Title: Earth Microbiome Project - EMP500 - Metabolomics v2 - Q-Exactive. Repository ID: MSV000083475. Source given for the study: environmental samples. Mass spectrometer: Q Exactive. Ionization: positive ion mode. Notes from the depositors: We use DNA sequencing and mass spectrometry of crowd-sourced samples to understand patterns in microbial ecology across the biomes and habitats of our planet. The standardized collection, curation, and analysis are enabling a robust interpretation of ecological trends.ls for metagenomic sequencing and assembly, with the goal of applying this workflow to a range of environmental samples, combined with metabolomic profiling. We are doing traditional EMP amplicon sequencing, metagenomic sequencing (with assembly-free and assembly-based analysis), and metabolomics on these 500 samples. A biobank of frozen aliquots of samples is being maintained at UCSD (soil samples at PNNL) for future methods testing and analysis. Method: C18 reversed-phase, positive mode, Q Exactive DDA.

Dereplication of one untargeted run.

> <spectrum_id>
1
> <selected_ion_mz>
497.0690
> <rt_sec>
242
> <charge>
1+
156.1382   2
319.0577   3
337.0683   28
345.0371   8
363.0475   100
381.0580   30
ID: Ion C22H18NaO12+, likely [M+Na]+ of C22H18O12; structure open. (p = 0.99).
Possible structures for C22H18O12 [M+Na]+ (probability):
  10% Cc1cc(O)c(CO)c2c1C(=O)Oc1c(COC(=O)C=CC(=O)O)c(O)c(C(=O)O)c(C)c1O2
  90% other

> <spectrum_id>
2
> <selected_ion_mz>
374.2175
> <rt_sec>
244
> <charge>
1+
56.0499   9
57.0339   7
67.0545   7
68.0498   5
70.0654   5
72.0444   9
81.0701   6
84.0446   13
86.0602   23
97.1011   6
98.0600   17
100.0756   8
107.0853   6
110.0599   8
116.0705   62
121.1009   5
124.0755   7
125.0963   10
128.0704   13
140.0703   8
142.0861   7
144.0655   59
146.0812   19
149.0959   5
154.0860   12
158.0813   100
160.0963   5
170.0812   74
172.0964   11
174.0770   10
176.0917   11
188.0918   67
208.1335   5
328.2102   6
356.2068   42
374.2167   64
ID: Ion C18H32NO7+, likely [M+H]+ of C18H31NO7; structure open. (p = 0.78)

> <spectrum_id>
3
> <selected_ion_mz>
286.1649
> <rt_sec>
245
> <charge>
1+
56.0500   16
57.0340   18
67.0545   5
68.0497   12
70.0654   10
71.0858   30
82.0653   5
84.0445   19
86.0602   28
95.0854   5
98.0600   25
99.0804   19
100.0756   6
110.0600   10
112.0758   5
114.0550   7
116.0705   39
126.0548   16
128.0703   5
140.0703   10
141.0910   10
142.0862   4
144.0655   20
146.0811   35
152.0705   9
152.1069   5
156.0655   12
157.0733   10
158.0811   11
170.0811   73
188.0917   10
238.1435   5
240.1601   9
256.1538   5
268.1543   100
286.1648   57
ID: Ion C14H24NO5+, likely [M+H]+ of C14H23NO5; structure open. (p = 0.72)

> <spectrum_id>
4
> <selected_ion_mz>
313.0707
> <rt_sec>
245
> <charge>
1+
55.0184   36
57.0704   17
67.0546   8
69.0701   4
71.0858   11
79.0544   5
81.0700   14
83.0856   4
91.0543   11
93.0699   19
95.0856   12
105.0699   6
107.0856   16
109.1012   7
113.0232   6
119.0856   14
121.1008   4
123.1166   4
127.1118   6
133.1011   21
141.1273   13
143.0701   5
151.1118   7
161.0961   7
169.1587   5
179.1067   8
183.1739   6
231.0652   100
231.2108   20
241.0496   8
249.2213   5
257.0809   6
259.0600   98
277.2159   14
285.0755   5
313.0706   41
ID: Composition C17H13O6+; not identified further. (p = 0.98)

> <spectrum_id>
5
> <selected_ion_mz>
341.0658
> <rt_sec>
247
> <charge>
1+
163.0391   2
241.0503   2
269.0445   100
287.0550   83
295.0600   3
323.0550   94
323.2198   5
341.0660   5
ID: Composition C18H13O7+; not identified further. (p = 1.00)

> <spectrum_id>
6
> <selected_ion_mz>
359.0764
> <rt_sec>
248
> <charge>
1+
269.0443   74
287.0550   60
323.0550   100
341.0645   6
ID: Composition C18H15O8+; not identified further. (p = 1.00)

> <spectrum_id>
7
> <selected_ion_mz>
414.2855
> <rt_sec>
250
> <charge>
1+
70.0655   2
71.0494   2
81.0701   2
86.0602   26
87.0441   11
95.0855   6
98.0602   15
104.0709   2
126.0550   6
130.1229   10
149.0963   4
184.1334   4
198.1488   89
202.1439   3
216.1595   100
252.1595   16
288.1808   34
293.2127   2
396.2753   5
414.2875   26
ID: Composition C22H40NO6+; not identified further. (p = 0.97)

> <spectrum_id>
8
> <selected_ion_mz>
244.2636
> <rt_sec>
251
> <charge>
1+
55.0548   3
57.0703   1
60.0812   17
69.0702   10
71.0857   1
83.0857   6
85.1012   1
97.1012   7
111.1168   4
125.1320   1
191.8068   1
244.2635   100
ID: Composition C15H34NO+; not identified further. (p = 1.00)

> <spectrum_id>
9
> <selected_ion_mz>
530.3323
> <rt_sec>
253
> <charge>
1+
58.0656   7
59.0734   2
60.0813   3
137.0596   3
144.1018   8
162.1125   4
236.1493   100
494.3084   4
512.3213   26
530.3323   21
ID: Best ion formula, uncertain: C27H48NO9+. (p = 0.57)

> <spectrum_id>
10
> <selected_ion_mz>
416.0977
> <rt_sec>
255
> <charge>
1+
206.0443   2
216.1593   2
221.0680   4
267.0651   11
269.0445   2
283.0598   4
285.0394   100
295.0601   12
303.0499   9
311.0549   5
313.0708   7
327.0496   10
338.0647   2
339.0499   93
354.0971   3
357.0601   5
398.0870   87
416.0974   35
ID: Composition C20H18NO9+; not identified further. (p = 1.00)

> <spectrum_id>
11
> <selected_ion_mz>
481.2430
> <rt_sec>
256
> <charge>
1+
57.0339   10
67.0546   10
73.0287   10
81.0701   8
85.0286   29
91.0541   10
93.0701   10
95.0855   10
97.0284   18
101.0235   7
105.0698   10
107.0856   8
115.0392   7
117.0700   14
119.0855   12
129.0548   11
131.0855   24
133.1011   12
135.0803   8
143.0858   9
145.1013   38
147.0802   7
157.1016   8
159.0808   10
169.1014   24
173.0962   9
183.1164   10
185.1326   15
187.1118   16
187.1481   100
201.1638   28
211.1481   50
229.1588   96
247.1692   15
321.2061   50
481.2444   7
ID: Composition C25H37O9+; not identified further. (p = 0.97)

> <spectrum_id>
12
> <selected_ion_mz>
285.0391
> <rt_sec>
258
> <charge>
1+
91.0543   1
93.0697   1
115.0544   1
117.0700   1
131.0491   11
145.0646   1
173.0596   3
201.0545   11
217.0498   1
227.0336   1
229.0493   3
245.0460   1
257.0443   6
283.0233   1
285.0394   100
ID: Formula only (level 4): ion C15H9O6+; adduct uncertain. Possibly an in-source product of 10.

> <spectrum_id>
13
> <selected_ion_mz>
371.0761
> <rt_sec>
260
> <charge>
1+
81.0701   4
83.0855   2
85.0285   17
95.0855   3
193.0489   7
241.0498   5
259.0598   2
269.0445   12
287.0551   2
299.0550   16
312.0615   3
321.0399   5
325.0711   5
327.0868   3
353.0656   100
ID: Composition C19H15O8+; not identified further. (p = 1.00)

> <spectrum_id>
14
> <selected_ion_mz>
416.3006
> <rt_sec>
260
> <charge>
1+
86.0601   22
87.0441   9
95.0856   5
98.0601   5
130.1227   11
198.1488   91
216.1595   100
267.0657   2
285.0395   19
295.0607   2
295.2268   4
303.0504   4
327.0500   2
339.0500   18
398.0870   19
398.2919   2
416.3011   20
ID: Composition C22H42NO6+; not identified further. (p = 0.91)

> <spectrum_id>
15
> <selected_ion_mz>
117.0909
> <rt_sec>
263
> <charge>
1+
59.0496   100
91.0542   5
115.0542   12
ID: Composition C6H13O2+; not identified further. (p = 1.00)

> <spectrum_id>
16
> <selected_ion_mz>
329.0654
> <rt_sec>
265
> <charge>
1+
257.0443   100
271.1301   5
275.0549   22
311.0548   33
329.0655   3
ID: Composition C17H13O7+; not identified further. (p = 1.00)

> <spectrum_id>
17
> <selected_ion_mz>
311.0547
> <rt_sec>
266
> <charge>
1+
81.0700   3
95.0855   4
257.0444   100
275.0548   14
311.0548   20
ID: Best ion formula, uncertain: C17H11O6+. (p = 0.51)

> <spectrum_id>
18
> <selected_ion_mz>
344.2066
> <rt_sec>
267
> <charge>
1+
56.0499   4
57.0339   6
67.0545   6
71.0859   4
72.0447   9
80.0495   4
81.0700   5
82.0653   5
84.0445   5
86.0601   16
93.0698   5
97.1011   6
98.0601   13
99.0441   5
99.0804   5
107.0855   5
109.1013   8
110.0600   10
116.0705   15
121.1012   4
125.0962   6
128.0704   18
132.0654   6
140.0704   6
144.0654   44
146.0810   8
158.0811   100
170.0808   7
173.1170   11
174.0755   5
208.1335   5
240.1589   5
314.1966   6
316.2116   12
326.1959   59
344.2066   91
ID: Composition C17H30NO6+; not identified further. (p = 0.99)
